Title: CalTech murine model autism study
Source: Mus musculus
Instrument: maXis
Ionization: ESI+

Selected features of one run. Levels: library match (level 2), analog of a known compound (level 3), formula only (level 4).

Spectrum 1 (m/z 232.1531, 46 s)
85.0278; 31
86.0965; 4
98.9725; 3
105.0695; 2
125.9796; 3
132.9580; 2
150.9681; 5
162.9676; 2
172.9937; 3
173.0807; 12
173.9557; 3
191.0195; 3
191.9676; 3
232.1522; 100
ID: Composition C11H22NO4+; not identified further.
Peak formulas, by exact mass: m/z 85.0278 C4H5O2+ | m/z 86.0965 C5H12N+ | m/z 105.0695 C8H9+ | m/z 173.0807 C8H13O4+ (loss of C3H9N) | m/z 232.1522 C11H22NO4+ (precursor)

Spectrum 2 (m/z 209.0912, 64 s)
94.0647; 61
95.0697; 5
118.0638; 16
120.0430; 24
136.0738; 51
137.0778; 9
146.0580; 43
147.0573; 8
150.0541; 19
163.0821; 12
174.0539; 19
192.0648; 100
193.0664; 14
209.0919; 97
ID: Neutral formula C10H12N2O3 ([M+H]+); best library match Kynurenine, SMILES Nc1ccccc1C(=O)CC(N)C(=O)O. Compound class: Organic oxygen compounds > Organooxygen compounds.
Peak formulas, by exact mass: m/z 94.0647 C6H8N+ (*c1ccccc1N) | m/z 118.0638 C8H8N+ (loss of C2H5NO3) | m/z 120.0430 C7H6NO+ (*C(=O)c1ccccc1N) | m/z 136.0738 C8H10NO+ (*CC(=O)c1ccccc1N) | m/z 146.0580 C9H8NO+ (loss of CH5NO2) | m/z 150.0541 C8H8NO2+ (loss of C2H5NO) | m/z 174.0539 C10H8NO2+ (loss of H2O + NH3) | m/z 192.0648 C10H10NO3+ (loss of NH3) | m/z 209.0919 C10H13N2O3+ (precursor)

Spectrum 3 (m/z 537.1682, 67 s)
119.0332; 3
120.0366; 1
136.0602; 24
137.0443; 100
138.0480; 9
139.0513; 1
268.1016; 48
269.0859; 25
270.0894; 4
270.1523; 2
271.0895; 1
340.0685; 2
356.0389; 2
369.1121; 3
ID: Composition C20H25N8O10+; not identified further. Likely class: Purine nucleosides.
Possible structures for C10H12N4O5 [2M+H]+ (probability): Inosine, O=c1nc[nH]c2c1ncn2C1OC(CO)C(O)C1O: 0.30 | something else: 0.70

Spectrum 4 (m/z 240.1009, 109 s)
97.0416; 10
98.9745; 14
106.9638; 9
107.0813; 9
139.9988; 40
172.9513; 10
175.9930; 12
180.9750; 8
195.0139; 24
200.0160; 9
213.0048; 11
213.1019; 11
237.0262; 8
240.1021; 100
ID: No annotation.

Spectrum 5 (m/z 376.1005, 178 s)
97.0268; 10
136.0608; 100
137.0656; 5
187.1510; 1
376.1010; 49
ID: C12H19N5O7P+; most likely C12H18N5O7P as [M+H]+. No structure assigned.
Possible structures for C12H18N5O7P [M+H]+ (probability): CCOP(=O)(O)OCC1OC(n2cnc3c(N)ncnc32)C(O)C1O: 0.26 | something else: 0.74
Peak formulas, by exact mass: m/z 97.0268 C5H5O2+ | m/z 136.0608 C5H6N5+ | m/z 376.1010 C12H19N5O7P+ (precursor)

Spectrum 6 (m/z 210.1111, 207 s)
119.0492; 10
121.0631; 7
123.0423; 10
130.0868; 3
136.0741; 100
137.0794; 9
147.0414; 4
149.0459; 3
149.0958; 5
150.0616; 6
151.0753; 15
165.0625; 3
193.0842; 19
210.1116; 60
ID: Level 3: C11H15NO3 | [M+H]+ | Tyrosine ethyl ester or isomer | CCOC(=O)C(N)Cc1ccc(O)cc1.
Peak formulas, by exact mass: m/z 119.0492 C8H7O+ (loss of C3H9NO2) | m/z 121.0631 C8H9O+ (loss of C3H7NO2) | m/z 123.0423 C7H7O2+ (loss of C4H9NO) | m/z 136.0741 C8H10NO+ (loss of C3H6O2) | m/z 151.0753 C9H11O2+ (loss of C2H5NO) | m/z 193.0842 C11H13O3+ (loss of NH3) | m/z 210.1116 C11H16NO3+ (precursor)

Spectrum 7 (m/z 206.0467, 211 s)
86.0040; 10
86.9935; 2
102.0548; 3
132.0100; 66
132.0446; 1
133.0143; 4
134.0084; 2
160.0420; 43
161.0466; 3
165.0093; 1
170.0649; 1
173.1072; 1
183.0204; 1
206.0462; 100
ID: C7H12NO4S+; most likely C7H11NO4S as [M+H]+. No structure assigned.
Possible structures for C7H11NO4S [M+H]+ (probability): 2-ethoxycarbonyl-1,3-thiazolidine-4-carboxylic acid, CCOC(=O)C1NC(C(=O)O)CS1: 0.18 | CC(C(=O)O)C1NC(C(=O)O)CS1 (in silico): 0.09 | something else: 0.73
Peak formulas, by exact mass: m/z 86.0040 C3H4NS+ | m/z 102.0548 C4H8NO2+ | m/z 132.0100 C4H6NO2S+ (loss of C3H6O2) | m/z 160.0420 C6H10NO2S+ (loss of CH2O2) | m/z 206.0462 C7H12NO4S+ (precursor)

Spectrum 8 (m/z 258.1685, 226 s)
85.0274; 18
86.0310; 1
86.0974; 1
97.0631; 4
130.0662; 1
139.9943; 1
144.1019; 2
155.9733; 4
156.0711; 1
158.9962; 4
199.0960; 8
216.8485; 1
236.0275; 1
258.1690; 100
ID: acylcarnitine; CAR 6:1; C13H23NO4; [M+H]+.
Peak formulas, by exact mass: m/z 85.0274 C4H5O2+ | m/z 97.0631 C6H9O+ | m/z 144.1019 C7H14NO2+ | m/z 199.0960 C10H15O4+ (loss of C3H9N) | m/z 258.1690 C13H24NO4+ (precursor)

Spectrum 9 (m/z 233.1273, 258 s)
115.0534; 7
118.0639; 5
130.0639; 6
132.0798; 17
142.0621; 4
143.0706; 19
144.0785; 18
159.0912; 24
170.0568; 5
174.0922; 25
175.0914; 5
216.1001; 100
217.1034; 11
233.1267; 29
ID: Tryptophan ethyl ester, C13H16N2O2, [M+H]+, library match (level 2). SMILES CCOC(=O)C(N)Cc1c[nH]c2ccccc12. (Organic acids and derivatives > Carboxylic acids and derivatives).
Peak formulas, by exact mass: m/z 118.0639 C8H8N+ (*c1c[nH]c2ccccc12) | m/z 130.0639 C9H8N+ indolylmethyl (quinolinium) | m/z 132.0798 C9H10N+ (*Cc1c[nH]c2ccccc12) | m/z 159.0912 C10H11N2+ tryptophan immonium | m/z 216.1001 C13H14NO2+ (loss of NH3) | m/z 233.1267 C13H17N2O2+ (precursor)

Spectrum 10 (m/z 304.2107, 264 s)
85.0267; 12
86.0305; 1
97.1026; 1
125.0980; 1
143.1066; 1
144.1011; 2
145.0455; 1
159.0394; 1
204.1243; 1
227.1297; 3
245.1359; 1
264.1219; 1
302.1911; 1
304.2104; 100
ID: Fragments are those of a acylcarnitine. Mass fits CAR 8:0;O, C15H29NO5, as [M+H]+.
Peak formulas, by exact mass: m/z 85.0267 C4H5O2+ | m/z 143.1066 C8H15O2+ | m/z 144.1011 C7H14NO2+ | m/z 245.1359 C12H21O5+ (loss of C3H9N) | m/z 304.2104 C15H30NO5+ (precursor)

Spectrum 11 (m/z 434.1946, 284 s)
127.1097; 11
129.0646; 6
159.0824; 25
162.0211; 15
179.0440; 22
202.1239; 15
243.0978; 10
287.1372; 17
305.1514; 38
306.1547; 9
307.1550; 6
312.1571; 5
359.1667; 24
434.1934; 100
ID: C18H32N3O7S+; most likely C18H31N3O7S as [M+H]+. No structure assigned. Likely class: Carboxylic acids and derivatives.
Possible structures for C18H31N3O7S [M+H]+ (probability): CCCCCC(=O)CCSCC(NC(=O)CCC(N)C(=O)O)C(=O)NCC(=O)O (in silico): 0.19 | something else: 0.81
Peak formulas, by exact mass: m/z 129.0646 C5H9N2O2+ | m/z 159.0824 C8H15OS+ | m/z 162.0211 C5H8NO3S+ | m/z 179.0440 C8H7N2O3+ | m/z 202.1239 C10H20NOS+ | m/z 287.1372 C16H19N2O3+ | m/z 305.1514 C13H25N2O4S+ | m/z 312.1571 C11H26N3O5S+ | m/z 434.1934 C18H32N3O7S+ (precursor)

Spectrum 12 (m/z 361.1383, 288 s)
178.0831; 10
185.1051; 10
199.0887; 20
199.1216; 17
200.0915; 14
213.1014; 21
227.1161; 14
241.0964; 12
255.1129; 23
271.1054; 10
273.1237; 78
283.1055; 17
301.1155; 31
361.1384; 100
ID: C18H21N2O6+; most likely C18H20N2O6 as [M+H]+. No structure assigned.
Possible structures for C18H20N2O6 [M+H]+ (probability): CC1=C(CCC(=O)O)C(=Cc2[nH]c(C=O)c(C)c2CCC(=O)O)NC1=O (in silico): 0.09 | Cc1c(-c2[nH]c(C=O)c(CCC(=O)O)c2C)[nH]c(C=O)c1CCC(=O)O (in silico): 0.03 | Cc1c(C=O)[nH]c(-c2[nH]c(C=O)c(C)c2CCC(=O)O)c1CCC(=O)O (in silico): 0.03 | something else: 0.85
Peak formulas, by exact mass: m/z 185.1051 C12H13N2+ | m/z 199.1216 C13H15N2+ | m/z 200.0915 C9H14NO4+ | m/z 213.1014 C13H13N2O+ | m/z 227.1161 C14H15N2O+ | m/z 241.0964 C14H13N2O2+ | m/z 255.1129 C15H15N2O2+ | m/z 271.1054 C15H15N2O3+ (loss of C3H6O3) | m/z 273.1237 C15H17N2O3+ (loss of C3H4O3) | m/z 283.1055 C16H15N2O3+ (loss of C2H6O3) | m/z 301.1155 C16H17N2O4+ (loss of C2H4O2) | m/z 361.1384 C18H21N2O6+ (precursor)

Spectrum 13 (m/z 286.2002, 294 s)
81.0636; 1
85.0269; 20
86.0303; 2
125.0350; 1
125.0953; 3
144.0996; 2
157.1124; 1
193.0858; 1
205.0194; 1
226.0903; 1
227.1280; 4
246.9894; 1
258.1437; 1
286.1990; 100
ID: [M+H]+ of CAR 8:1, C15H27NO4 (rule-based lipid annotation).
Peak formulas, by exact mass: m/z 85.0269 C4H5O2+ | m/z 125.0953 C8H13O+ | m/z 144.0996 C7H14NO2+ | m/z 227.1280 C12H19O4+ (loss of C3H9N) | m/z 286.1990 C15H28NO4+ (precursor)

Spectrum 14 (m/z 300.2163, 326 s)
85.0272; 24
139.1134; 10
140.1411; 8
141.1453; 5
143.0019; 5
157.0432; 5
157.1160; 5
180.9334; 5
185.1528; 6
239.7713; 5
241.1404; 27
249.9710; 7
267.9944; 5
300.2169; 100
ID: Level 3: CAR 9:1 | C16H29NO4 | [M+H]+.
Peak formulas, by exact mass: m/z 85.0272 C4H5O2+ | m/z 185.1528 C11H21O2+ | m/z 241.1404 C13H21O4+ (loss of C3H9N) | m/z 300.2169 C16H30NO4+ (precursor)

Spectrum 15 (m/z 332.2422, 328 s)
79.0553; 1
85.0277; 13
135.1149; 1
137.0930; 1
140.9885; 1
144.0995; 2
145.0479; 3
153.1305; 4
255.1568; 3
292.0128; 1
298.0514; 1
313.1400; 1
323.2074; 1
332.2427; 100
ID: [M+H]+ of CAR 10:0;O, C17H33NO5 (rule-based lipid annotation).
Peak formulas, by exact mass: m/z 85.0277 C4H5O2+ | m/z 135.1149 C10H15+ | m/z 145.0479 C6H9O4+ | m/z 255.1568 C14H23O4+ (loss of C3H11NO) | m/z 332.2427 C17H34NO5+ (precursor)

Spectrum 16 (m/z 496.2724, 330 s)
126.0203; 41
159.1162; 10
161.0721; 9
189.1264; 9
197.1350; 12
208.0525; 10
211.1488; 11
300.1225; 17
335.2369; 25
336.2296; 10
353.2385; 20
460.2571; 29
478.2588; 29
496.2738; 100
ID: Composition C26H42NO6S+; not identified further. Likely class: Steroids and steroid derivatives.
Peak formulas, by exact mass: m/z 126.0203 C2H8NO3S+ | m/z 159.1162 C12H15+ | m/z 189.1264 C13H17O+ | m/z 197.1350 C12H21S+ | m/z 211.1488 C13H23S+ | m/z 300.1225 C14H22NO4S+ | m/z 336.2296 C23H30NO+ | m/z 478.2588 C26H40NO5S+ (loss of H2O) | m/z 496.2738 C26H42NO6S+ (precursor)

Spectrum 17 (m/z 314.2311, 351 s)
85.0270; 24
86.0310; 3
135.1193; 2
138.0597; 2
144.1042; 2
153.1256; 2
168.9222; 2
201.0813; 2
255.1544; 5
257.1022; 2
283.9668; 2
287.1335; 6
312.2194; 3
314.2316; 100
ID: Composition C17H32NO4+; not identified further. Likely class: Fatty Acyls.
Peak formulas, by exact mass: m/z 85.0270 C4H5O2+ | m/z 153.1256 C10H17O+ | m/z 314.2316 C17H32NO4+ (precursor)

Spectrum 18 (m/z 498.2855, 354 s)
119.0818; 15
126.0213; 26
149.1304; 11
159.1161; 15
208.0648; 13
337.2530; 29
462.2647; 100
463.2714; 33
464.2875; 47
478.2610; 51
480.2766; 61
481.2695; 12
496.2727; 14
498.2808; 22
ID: Composition C26H44NO6S+; not identified further. Likely class: Steroids and steroid derivatives.
Peak formulas, by exact mass: m/z 126.0213 C2H8NO3S+ | m/z 149.1304 C11H17+ | m/z 159.1161 C12H15+ | m/z 337.2530 C21H37OS+ | m/z 462.2647 C26H40NO4S+ (loss of 2 H2O) | m/z 480.2766 C26H42NO5S+ (loss of H2O) | m/z 498.2808 C26H44NO6S+ (precursor)

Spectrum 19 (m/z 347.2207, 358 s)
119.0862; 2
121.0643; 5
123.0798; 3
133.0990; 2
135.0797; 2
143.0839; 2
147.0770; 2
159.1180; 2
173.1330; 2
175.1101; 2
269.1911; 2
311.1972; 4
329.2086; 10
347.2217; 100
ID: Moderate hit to Corticosterone, CC12CCC(=O)C=C1CCC1C2C(O)CC2(C)C(C(=O)CO)CCC12; C21H30O4 as [M+H]+. The formula is firmer than the structure.
Peak formulas, by exact mass: m/z 121.0643 C8H9O+ | m/z 123.0798 C8H11O+ | m/z 133.0990 C10H13+ | m/z 135.0797 C9H11O+ | m/z 143.0839 C11H11+ | m/z 175.1101 C12H15O+ | m/z 311.1972 C21H27O2+ (loss of 2 H2O) | m/z 329.2086 C21H29O3+ (loss of H2O) | m/z 347.2217 C21H31O4+ (precursor)

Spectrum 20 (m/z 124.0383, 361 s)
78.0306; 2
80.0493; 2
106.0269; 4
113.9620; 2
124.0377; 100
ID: C6H6NO2+; most likely C6H5NO2 as [M+H]+. No structure assigned. Likely class: Pyridines and derivatives.
Possible structures for C6H5NO2 [M+H]+ (probability): nicotinic acid, O=C(O)c1cccnc1: 0.36 | Picolinic acid, O=C(O)c1ccccn1: 0.03 | something else: 0.61
Peak formulas, by exact mass: m/z 80.0493 C5H6N+ (loss of CO2) | m/z 106.0269 C6H4NO+ (loss of H2O) | m/z 124.0377 C6H6NO2+ (precursor)

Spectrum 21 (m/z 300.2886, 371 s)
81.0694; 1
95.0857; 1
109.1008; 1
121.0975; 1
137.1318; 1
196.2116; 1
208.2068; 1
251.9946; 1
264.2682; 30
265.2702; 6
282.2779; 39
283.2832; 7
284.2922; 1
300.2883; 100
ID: C18H38NO2+; most likely C18H37NO2 as [M+H]+. No structure assigned.
Peak formulas, by exact mass: m/z 264.2682 C18H34N+ (loss of 2 H2O) | m/z 282.2779 C18H36NO+ (loss of H2O) | m/z 300.2883 C18H38NO2+ (precursor)

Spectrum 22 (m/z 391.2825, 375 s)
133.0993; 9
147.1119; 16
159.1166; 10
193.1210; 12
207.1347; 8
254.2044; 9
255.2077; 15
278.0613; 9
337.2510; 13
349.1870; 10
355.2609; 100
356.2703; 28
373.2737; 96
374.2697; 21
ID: Composition C24H39O4+; not identified further.
Peak formulas, by exact mass: m/z 133.0993 C10H13+ | m/z 159.1166 C12H15+ | m/z 193.1210 C12H17O2+ | m/z 255.2077 C19H27+ | m/z 337.2510 C24H33O+ (loss of 3 H2O) | m/z 355.2609 C24H35O2+ (loss of 2 H2O) | m/z 373.2737 C24H37O3+ (loss of H2O)

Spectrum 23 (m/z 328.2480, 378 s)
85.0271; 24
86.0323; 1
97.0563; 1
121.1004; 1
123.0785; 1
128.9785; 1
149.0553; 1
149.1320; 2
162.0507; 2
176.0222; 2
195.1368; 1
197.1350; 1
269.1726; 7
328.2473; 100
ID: Composition C18H34NO4+; not identified further. Likely class: Fatty Acyls.
Peak formulas, by exact mass: m/z 85.0271 C4H5O2+ | m/z 121.1004 C9H13+ | m/z 123.0785 C8H11O+ | m/z 149.1320 C11H17+ | m/z 195.1368 C12H19O2+ | m/z 269.1726 C15H25O4+ (loss of C3H9N) | m/z 328.2473 C18H34NO4+ (precursor)

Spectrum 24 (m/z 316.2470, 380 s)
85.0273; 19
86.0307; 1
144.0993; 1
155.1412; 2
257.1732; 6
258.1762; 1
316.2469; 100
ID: [M+H]+ of CAR 10:0, C17H33NO4 (rule-based lipid annotation).
Peak formulas, by exact mass: m/z 85.0273 C4H5O2+ | m/z 155.1412 C10H19O+ | m/z 257.1732 C14H25O4+ (loss of C3H9N) | m/z 316.2469 C17H34NO4+ (precursor)

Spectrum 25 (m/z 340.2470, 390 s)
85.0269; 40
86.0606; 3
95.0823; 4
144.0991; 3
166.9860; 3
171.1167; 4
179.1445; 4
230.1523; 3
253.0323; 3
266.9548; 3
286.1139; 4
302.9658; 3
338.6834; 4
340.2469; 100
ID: Composition C19H34NO4+; not identified further. Likely class: Fatty Acyls.
Peak formulas, by exact mass: m/z 85.0269 C4H5O2+ | m/z 86.0606 C4H8NO+ | m/z 171.1167 C13H15+ | m/z 340.2469 C19H34NO4+ (precursor)

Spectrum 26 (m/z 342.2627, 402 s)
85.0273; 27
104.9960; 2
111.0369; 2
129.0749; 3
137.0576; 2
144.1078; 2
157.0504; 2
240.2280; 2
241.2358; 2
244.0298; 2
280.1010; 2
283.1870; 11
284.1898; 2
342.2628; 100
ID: Composition C19H36NO4+; not identified further. Likely class: Fatty Acyls.
Peak formulas, by exact mass: m/z 85.0273 C4H5O2+ | m/z 137.0576 C8H9O2+ | m/z 283.1870 C16H27O4+ (loss of C3H9N) | m/z 342.2628 C19H36NO4+ (precursor)

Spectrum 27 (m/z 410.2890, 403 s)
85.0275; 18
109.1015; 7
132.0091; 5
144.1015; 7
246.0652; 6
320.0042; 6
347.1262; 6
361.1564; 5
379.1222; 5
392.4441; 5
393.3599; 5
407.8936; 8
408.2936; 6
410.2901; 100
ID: CAR 16:3;O, C23H39NO5, [M+H]+; acylcarnitine by its class-specific fragments.
Peak formulas, by exact mass: m/z 85.0275 C4H5O2+ | m/z 109.1015 C8H13+ | m/z 144.1015 C7H14NO2+ | m/z 410.2901 C23H40NO5+ (precursor)

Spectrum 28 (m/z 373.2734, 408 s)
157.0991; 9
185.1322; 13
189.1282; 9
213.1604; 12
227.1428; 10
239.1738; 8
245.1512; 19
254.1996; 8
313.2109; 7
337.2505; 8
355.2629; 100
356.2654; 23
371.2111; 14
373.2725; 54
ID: cholic acid, CC(CCC(=O)O)C1CCC2C3C(O)CC4CC(O)CCC4(C)C3CC(O)C12C or a close isomer (C24H40O5, [M+H-2H2O]+). Likely class: Steroids and steroid derivatives.
Possible structures for C24H40O5 [M+H-2H2O]+ (probability): cholic acid, CC(CCC(=O)O)C1CCC2C3C(O)CC4CC(O)CCC4(C)C3CC(O)C12C: 0.46 | CC(CCC(=O)O)C1CCC2C3C(O)CC4(O)CCCCC4(C)C3CC(O)C12C: 0.06 | 3alpha,12alpha,15alpha-Trihydroxy-5beta-cholan-24-oic Acid, CC(CCC(=O)O)C1CC(O)C2C3CCC4CC(O)CCC4(C)C3CC(O)C12C: 0.03 | CC(CCC(=O)O)C1CC2C3C(O)CC4CC(O)CCC4(C)C3CC(O)C2(C)C1: 0.03 | something else: 0.42
Peak formulas, by exact mass: m/z 157.0991 C12H13+ | m/z 185.1322 C14H17+ | m/z 227.1428 C16H19O+ | m/z 245.1512 C16H21O2+ | m/z 337.2505 C24H33O+ (loss of 2 H2O) | m/z 355.2629 C24H35O2+ (loss of H2O) | m/z 373.2725 C24H37O3+ (precursor)

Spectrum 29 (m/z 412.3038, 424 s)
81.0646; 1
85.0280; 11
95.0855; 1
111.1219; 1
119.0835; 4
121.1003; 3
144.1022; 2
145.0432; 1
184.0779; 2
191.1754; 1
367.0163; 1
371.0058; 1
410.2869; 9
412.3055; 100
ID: acylcarnitine; CAR 16:2;O; C23H41NO5; [M+H]+.
Peak formulas, by exact mass: m/z 85.0280 C4H5O2+ | m/z 95.0855 C7H11+ | m/z 119.0835 C9H11+ | m/z 121.1003 C9H13+ | m/z 144.1022 C7H14NO2+ | m/z 412.3055 C23H42NO5+ (precursor)

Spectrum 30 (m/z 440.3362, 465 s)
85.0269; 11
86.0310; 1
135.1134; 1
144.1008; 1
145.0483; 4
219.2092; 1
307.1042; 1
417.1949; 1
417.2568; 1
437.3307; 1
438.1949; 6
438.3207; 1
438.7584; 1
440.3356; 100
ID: acylcarnitine; CAR 18:2;O; C25H45NO5; [M+H]+.
Peak formulas, by exact mass: m/z 85.0269 C4H5O2+ | m/z 144.1008 C7H14NO2+ | m/z 145.0483 C6H9O4+ | m/z 219.2092 C16H27+ | m/z 440.3356 C25H46NO5+ (precursor)
